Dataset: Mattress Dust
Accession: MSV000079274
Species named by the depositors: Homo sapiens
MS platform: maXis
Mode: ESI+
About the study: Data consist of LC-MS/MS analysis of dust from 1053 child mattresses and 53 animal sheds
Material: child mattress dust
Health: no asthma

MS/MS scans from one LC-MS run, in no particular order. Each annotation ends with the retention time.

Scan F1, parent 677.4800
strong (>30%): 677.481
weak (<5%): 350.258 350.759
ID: C34H70NaO11+; most likely C34H70O11 as [M+Na]+. No structure assigned. This ion alone may not settle the call. Estimated probability 0.92. Eluted at 9.5 min.

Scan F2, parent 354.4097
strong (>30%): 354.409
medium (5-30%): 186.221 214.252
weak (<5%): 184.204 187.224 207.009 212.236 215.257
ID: The ion is C24H52N+. Estimated probability 1.00. Eluted at 9.5 min.
Fragment ions: 354.409 = precursor; 214.252 = C14H32N+; 212.236 = C14H30N+; 186.221 = C12H28N+

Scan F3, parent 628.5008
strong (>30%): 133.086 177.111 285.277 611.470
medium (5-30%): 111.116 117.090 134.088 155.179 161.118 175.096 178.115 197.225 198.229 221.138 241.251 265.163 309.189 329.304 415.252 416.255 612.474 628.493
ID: C32H70NO10+; most likely C32H66O10 as [M+NH4]+. No structure assigned. Estimated probability 0.99. Eluted at 9.5 min.
Fragment ions: 628.493 = precursor; 611.470 = C32H67O10+ (loss of NH3); 415.252 = C18H39O10+; 329.304 = C20H41O3+; 309.189 = C14H29O7+; 285.277 = C18H37O2+; 265.163 = C12H25O6+; 241.251 = C16H33O+; 197.225 = C14H29+; 175.096 = C8H15O4+; 161.118 = C8H17O3+; 155.179 = C11H23+; 117.090 = C6H13O2+; 111.116 = C8H15+
Structure candidates for C32H66O10 [M+NH4]+, most likely first: 0.49 CCCCCCCCCCCCCCOCCOCCOCCOCCOCCOCCOCCOCCOCCO; 0.51 other

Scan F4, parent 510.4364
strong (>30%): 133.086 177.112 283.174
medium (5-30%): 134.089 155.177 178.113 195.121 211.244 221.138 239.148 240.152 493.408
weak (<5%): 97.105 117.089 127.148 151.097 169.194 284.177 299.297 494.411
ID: C27H60NO7+; most likely C27H56O7 as [M+NH4]+. No structure assigned. Likely class: Organooxygen compounds. Estimated probability 0.97. Eluted at 10.1 min.
Fragment ions: 493.408 = C27H57O7+ (loss of NH3); 283.174 = C12H27O7+; 239.148 = C10H23O6+; 195.121 = C8H19O5+; 151.097 = C6H15O4+; 127.148 = C9H19+; 117.089 = C6H13O2+
Structure candidates for C27H56O7 [M+NH4]+, most likely first: 0.45 CCCCCCCCCCCCCCCOCCOCCOCCOCCOCCOCCO; 0.55 other

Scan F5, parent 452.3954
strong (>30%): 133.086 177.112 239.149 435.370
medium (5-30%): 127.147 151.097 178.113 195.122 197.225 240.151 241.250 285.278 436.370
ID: C24H54NO6+; most likely C24H50O6 as [M+NH4]+. No structure assigned. Estimated probability 0.93. Eluted at 9.7 min.
Fragment ions: 435.370 = C24H51O6+ (loss of NH3); 241.250 = C16H33O+; 239.149 = C10H23O6+; 197.225 = C14H29+; 195.122 = C8H19O5+; 151.097 = C6H15O4+; 127.147 = C9H19+
Structure candidates for C24H50O6 [M+NH4]+, most likely first: 0.43 CCCCCCCCCCCCCCOCCOCCOCCOCCOCCO; 0.05 CCCCCCCCCCCCC(C)OCCOCCOCCOCCOCCO (in silico); 0.52 other

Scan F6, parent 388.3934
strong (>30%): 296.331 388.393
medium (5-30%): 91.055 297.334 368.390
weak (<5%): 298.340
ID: N-Benzyldimethylstearyl ammonium, CCCCCCCCCCCCCCCCCC[N+](C)(C)Cc1ccccc1 or a close isomer (C27H50N, [M]+). Estimated probability 0.93. Eluted at 9.9 min.
Fragment ions: 388.393 = precursor; 296.331 = C20H42N+ (loss of C7H8); 91.055 = C7H7+
Structure candidates for C27H50N [M]+, most likely first: 0.93 N-Benzyldimethylstearyl ammonium, CCCCCCCCCCCCCCCCCC[N+](C)(C)Cc1ccccc1; 0.07 other

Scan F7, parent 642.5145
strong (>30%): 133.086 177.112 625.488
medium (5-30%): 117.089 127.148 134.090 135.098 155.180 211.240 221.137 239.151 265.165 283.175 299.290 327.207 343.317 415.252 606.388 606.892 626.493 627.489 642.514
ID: C33H72NO10+; most likely C33H68O10 as [M+NH4]+. No structure assigned. Estimated probability 0.97. Eluted at 10.0 min.
Fragment ions: 642.514 = precursor; 625.488 = C33H69O10+ (loss of NH3); 415.252 = C18H39O10+; 343.317 = C21H43O3+; 283.175 = C12H27O7+; 265.165 = C12H25O6+; 211.240 = C15H31+; 155.180 = C11H23+; 127.148 = C9H19+; 117.089 = C6H13O2+
Structure candidates for C33H68O10 [M+NH4]+, most likely first: 0.45 CCCCCCCCCCCCCCCOCCOCCOCCOCCOCCOCCOCCOCCOCCO; 0.55 other

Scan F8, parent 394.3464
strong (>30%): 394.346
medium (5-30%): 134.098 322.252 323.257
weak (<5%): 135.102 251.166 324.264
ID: C28H43N, seen as [M+H]+. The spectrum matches DODPA, CC(C)(CC(C)(C)C)c1ccc(Nc2ccc(C(C)(C)CC(C)(C)C)cc2)cc1 (MSI level 2). Eluted at 12.0 min.
Fragment ions: 394.346 = precursor; 322.252 = C23H32N+ (*C(C)(C)c1ccc(Nc2ccc(C(C)(C)CC(C)(C)C)cc2)cc1); 134.098 = C9H12N+

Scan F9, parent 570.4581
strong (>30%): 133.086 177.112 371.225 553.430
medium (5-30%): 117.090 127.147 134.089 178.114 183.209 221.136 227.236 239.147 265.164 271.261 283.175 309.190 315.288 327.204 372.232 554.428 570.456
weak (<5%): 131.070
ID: C29H64NO9+; most likely C29H60O9 as [M+NH4]+. No structure assigned. Likely class: Organooxygen compounds. Estimated probability 0.99. Eluted at 9.1 min.
Fragment ions: 570.456 = precursor; 554.428 = C28H60NO9+ (loss of CH4); 553.430 = C29H61O9+ (loss of NH3); 371.225 = C16H35O9+; 327.204 = C14H31O8+; 309.190 = C14H29O7+; 283.175 = C12H27O7+; 271.261 = C17H35O2+; 265.164 = C12H25O6+; 239.147 = C10H23O6+; 227.236 = C15H31O+; 183.209 = C13H27+; 131.070 = C6H11O3+; 127.147 = C9H19+; 117.090 = C6H13O2+
Structure candidates for C29H60O9 [M+NH4]+, most likely first: 0.28 CCCCCCCCCCCCCOCCOCCOCCOCCOCCOCCOCCOCCO; 0.10 CC(C)CCCCCCCCCCOCCOCCOCCOCCOCCOCCOCCOCCO; 0.62 other

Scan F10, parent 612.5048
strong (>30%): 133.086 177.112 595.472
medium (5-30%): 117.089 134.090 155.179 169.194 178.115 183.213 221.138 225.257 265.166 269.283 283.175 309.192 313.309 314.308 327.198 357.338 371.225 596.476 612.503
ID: C32H70NO9+; most likely C32H66O9 as [M+NH4]+. No structure assigned. Estimated probability 0.98. Eluted at 10.5 min.
Fragment ions: 612.503 = precursor; 595.472 = C32H67O9+ (loss of NH3); 371.225 = C16H35O9+; 314.308 = C19H40NO2+; 313.309 = C20H41O2+; 309.192 = C14H29O7+; 283.175 = C12H27O7+; 269.283 = C18H37O+; 265.166 = C12H25O6+; 225.257 = C16H33+; 183.213 = C13H27+; 169.194 = C12H25+; 155.179 = C11H23+; 117.089 = C6H13O2+
Structure candidates for C32H66O9 [M+NH4]+, most likely first: 0.48 CCCCCCCCCCCCCCCCOCCOCCOCCOCCOCCOCCOCCOCCO; 0.52 other

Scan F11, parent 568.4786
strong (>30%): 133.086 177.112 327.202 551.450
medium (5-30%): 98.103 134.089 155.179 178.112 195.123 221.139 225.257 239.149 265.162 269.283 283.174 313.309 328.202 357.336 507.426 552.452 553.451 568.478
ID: C30H66NO8+; most likely C30H62O8 as [M+NH4]+. No structure assigned. Likely class: Organooxygen compounds. Estimated probability 0.98. Eluted at 10.5 min.
Fragment ions: 568.478 = precursor; 551.450 = C30H63O8+ (loss of NH3); 507.426 = C28H59O7+ (loss of C2H7NO); 327.202 = C14H31O8+; 283.174 = C12H27O7+; 269.283 = C18H37O+; 265.162 = C12H25O6+; 239.149 = C10H23O6+; 225.257 = C16H33+; 195.123 = C8H19O5+; 155.179 = C11H23+
Structure candidates for C30H62O8 [M+NH4]+, most likely first: 0.48 CCCCCCCCCCCCCCCCOCCOCCOCCOCCOCCOCCOCCO; 0.52 other

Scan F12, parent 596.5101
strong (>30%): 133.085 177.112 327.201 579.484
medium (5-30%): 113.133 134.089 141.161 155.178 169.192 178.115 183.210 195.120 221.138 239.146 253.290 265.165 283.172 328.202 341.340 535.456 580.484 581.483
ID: The ion is C32H70NO8+. Estimated probability 0.99. Eluted at 11.3 min.
Fragment ions: 580.484 = C31H66NO8+ (loss of CH4); 579.484 = C32H67O8+ (loss of NH3); 535.456 = C30H63O7+ (loss of C2H7NO); 327.201 = C14H31O8+; 265.165 = C12H25O6+; 253.290 = C18H37+; 239.146 = C10H23O6+; 183.210 = C13H27+; 155.178 = C11H23+; 113.133 = C8H17+

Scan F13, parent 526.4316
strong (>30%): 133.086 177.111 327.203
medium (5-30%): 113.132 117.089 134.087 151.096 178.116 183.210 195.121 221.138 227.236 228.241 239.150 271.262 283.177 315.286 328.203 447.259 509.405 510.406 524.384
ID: C27H60NO8+; most likely C27H56O8 as [M+NH4]+. No structure assigned. Estimated probability 0.99. Eluted at 9.1 min.
Fragment ions: 509.405 = C27H57O8+ (loss of NH3); 327.203 = C14H31O8+; 283.177 = C12H27O7+; 271.262 = C17H35O2+; 239.150 = C10H23O6+; 227.236 = C15H31O+; 195.121 = C8H19O5+; 183.210 = C13H27+; 151.096 = C6H15O4+; 117.089 = C6H13O2+; 113.132 = C8H17+
Structure candidates for C27H56O8 [M+NH4]+, most likely first: 0.23 CCCCCCCCCCCCCOCCOCCOCCOCCOCCOCCOCCO; 0.15 CC(C)CCCCCCCCCCOCCOCCOCCOCCOCCOCCOCCO; 0.62 other

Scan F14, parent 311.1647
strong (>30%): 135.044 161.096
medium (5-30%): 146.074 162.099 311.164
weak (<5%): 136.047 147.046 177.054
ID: C20H22O3, seen as [M+H]+. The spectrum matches Avobenzone, COc1ccc(C(=O)CC(=O)c2ccc(C(C)(C)C)cc2)cc1 (MSI level 2). Eluted at 9.5 min.
Fragment ions: 311.164 = precursor; 177.054 = C10H9O3+ (*C(=O)CC(=O)c1ccc(OC)cc1); 161.096 = C11H13O+ (*C(=O)c1ccc(C(C)(C)C)cc1); 135.044 = C8H7O2+ methylenedioxybenzyl or methoxybenzoyl
